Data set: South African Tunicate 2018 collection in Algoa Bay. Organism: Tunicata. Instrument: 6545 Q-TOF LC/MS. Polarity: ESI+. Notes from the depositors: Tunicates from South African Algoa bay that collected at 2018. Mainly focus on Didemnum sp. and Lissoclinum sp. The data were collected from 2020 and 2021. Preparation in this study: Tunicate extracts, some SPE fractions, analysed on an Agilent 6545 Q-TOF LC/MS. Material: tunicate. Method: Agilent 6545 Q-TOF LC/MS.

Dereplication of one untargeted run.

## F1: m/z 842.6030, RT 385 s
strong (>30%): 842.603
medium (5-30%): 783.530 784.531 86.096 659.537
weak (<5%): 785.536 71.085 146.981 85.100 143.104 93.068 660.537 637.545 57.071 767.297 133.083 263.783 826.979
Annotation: Ion C48H86NNaO7P+, likely [M+Na]+ of C48H86NO7P; structure open. Likely class: Glycerophospholipids.

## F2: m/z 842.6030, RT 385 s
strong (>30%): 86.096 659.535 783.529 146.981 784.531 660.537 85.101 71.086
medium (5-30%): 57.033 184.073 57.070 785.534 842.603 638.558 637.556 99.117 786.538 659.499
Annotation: Ion C48H86NNaO7P+, likely [M+Na]+ of C48H86NO7P; structure open. Likely class: Glycerophospholipids.

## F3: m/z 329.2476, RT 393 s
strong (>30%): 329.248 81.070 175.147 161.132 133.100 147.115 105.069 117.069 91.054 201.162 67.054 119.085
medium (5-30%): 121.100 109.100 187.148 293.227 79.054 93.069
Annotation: The ion is C22H33O2+.

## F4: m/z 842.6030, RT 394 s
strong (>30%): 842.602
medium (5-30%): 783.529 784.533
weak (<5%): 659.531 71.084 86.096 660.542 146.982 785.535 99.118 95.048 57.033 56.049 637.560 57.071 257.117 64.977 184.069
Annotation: Ion C48H86NNaO7P+, likely [M+Na]+ of C48H86NO7P; structure open. Likely class: Glycerophospholipids.

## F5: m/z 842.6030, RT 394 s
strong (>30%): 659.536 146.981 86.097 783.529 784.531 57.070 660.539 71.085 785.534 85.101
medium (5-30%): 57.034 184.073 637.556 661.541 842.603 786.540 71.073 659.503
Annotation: Ion C48H86NNaO7P+, likely [M+Na]+ of C48H86NO7P; structure open. Likely class: Glycerophospholipids.

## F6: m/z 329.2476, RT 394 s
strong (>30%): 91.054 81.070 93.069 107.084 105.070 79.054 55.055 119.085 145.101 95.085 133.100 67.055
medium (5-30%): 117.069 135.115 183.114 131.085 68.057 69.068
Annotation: The ion is C22H33O2+.

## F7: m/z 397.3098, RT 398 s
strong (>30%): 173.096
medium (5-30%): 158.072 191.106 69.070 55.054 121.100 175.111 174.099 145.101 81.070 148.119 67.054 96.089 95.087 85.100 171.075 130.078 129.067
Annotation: The ion is C27H41O2+.

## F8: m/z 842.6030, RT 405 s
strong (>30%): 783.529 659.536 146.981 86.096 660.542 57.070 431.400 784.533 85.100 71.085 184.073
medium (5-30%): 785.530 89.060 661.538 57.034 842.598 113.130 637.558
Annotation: Ion C48H86NNaO7P+, likely [M+Na]+ of C48H86NO7P; structure open. Likely class: Glycerophospholipids.

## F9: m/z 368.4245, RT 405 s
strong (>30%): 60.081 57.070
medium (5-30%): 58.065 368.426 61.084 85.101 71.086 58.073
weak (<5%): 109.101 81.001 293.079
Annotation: Ion C25H54N+, likely [M]+ of C25H54N; structure open.
Chance of each structure for C25H54N [M]+: docosyl(trimethyl)azanium, CCCCCCCCCCCCCCCCCCCCCC[N+](C)(C)C (62%) | not listed (38%)

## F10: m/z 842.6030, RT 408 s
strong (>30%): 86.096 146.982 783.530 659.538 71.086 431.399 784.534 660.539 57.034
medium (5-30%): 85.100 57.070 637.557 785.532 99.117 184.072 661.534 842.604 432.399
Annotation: Ion C48H86NNaO7P+, likely [M+Na]+ of C48H86NO7P; structure open.

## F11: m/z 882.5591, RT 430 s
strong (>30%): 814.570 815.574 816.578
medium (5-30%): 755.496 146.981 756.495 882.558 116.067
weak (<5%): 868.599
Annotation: No annotation.

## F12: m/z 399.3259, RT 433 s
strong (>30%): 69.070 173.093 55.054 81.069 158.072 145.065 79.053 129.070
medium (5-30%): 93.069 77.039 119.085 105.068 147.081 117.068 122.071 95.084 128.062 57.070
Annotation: The ion is C27H43O2+.
Chance of each structure for C27H42O2 [M+H]+: CC1=C(C=CC2=CCCC3(C)C2CCC3C(C)CCCC(C)C)CC(O)CC1=O (11%) | C=C1CCC(O)CC1=CC=C1CCCC2(C=O)C1CCC2C(C)CCCC(C)C (4%) | CC(C)CCCC(C)C1CCC2C3C=CC4=CC(=O)CC(O)C4(C)C3CCC12C (3%) | not listed (82%)

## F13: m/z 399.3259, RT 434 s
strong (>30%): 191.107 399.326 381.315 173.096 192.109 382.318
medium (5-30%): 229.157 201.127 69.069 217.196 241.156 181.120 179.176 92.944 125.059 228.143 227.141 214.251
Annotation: The ion is C27H43O2+. Likely class: Steroids and steroid derivatives.
Chance of each structure: Calcitriol, C=C1C(=CC=C2CCCC3(C)C2CCC3C(C)CCCC(C)(C)O)CC(O)CC1O as [M+H-H2O]+ (23%) | CC1=C(C=CC2=CCCC3(C)C2CCC3C(C)CCCC(C)C)CC(O)CC1=O as [M+H]+ (16%) | 1alpha,25-Dihydroxy-previtamin D3, CC1=C(C=CC2=CCCC3(C)C2CCC3C(C)CCCC(C)(C)O)CC(O)CC1O as [M+H-H2O]+ (11%) | not listed (50%)

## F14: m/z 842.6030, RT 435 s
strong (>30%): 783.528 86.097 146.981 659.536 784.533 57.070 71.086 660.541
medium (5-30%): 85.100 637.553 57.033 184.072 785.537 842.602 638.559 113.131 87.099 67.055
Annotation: Ion C48H86NNaO7P+, likely [M+Na]+ of C48H86NO7P; structure open. Likely class: Glycerophospholipids.

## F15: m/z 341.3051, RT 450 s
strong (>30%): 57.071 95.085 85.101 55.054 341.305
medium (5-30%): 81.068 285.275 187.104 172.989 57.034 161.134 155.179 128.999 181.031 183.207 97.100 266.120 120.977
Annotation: The ion is C21H41O3+.

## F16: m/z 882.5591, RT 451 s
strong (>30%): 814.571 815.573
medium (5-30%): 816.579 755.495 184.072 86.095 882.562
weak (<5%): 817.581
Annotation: No annotation.

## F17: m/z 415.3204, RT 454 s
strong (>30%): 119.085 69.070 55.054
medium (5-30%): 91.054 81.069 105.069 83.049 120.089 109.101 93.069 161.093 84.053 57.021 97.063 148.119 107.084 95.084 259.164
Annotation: The ion is C27H43O3+.
Chance of each structure for C27H42O3 [M+H]+: diosgenin, CC1CCC2(OC1)OC1CC3C4CC=C5CC(O)CCC5(C)C4CCC3(C)C1C2C (24%) | C=C1C(=CC=C2CCCC3(C)C2CCC3C(C)CC(C)(C)C2CO2)CC(O)CC1O (4%) | not listed (72%)

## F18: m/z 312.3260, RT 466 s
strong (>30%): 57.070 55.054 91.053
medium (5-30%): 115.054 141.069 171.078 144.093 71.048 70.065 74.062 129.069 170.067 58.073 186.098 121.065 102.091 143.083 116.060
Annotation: The ion is C20H42NO+.

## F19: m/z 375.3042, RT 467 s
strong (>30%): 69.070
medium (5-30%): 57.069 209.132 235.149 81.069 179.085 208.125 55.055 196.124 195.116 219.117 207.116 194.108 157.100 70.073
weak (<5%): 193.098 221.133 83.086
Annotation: The ion is C28H39+.

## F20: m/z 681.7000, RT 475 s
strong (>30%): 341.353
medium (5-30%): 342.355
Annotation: Not annotated.

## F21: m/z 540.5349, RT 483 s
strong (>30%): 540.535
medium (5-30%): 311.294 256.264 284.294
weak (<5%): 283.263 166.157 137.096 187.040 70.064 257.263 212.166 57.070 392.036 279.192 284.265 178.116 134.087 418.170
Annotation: The ion is C34H70NO3+.

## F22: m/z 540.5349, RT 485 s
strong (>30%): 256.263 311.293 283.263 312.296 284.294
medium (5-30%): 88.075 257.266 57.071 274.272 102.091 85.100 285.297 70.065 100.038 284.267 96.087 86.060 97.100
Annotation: The ion is C34H70NO3+.

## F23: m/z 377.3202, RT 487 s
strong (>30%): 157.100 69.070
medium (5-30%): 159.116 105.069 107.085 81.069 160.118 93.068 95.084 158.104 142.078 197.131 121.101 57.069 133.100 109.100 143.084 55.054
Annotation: The ion is C28H41+.
Chance of each structure for C28H44O2 [M+H-2H2O]+: CC1=C(C=CC2=CCCC3(C)C2CCC3C(C)C=CC(C)C(C)C)CC(O)CC1O (6%) | CC(C)C(C)C=CC(C)C1CCC2C3=C(CCC21C)C1(C)CCC(O)CC1(O)C=C3 (in silico) (5%) | not listed (89%)

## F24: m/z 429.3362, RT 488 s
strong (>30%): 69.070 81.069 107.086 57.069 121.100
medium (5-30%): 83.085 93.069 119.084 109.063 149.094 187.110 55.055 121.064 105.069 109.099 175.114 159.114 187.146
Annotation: The ion is C28H45O3+.

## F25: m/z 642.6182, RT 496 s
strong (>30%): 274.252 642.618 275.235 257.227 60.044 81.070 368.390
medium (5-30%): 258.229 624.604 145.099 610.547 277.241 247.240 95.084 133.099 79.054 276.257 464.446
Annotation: The ion is best explained as C43H80NO2+.

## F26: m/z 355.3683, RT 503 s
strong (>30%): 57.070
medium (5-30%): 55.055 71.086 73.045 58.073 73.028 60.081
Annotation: Ion C22H47N2O+, likely [M+H]+ of C22H46N2O; structure open.

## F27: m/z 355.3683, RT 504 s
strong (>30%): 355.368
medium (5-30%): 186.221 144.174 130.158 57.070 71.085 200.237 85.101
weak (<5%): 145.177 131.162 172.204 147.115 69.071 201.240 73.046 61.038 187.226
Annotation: Ion C22H47N2O+, likely [M+H]+ of C22H46N2O; structure open.

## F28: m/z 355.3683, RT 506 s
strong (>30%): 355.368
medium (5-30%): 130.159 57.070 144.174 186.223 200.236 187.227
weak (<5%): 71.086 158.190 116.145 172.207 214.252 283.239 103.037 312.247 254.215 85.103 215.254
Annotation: Ion C22H47N2O+, likely [M+H]+ of C22H46N2O; structure open.

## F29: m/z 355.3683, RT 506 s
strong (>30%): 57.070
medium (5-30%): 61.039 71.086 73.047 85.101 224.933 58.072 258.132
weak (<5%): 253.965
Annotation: Ion C22H47N2O+, likely [M+H]+ of C22H46N2O; structure open.
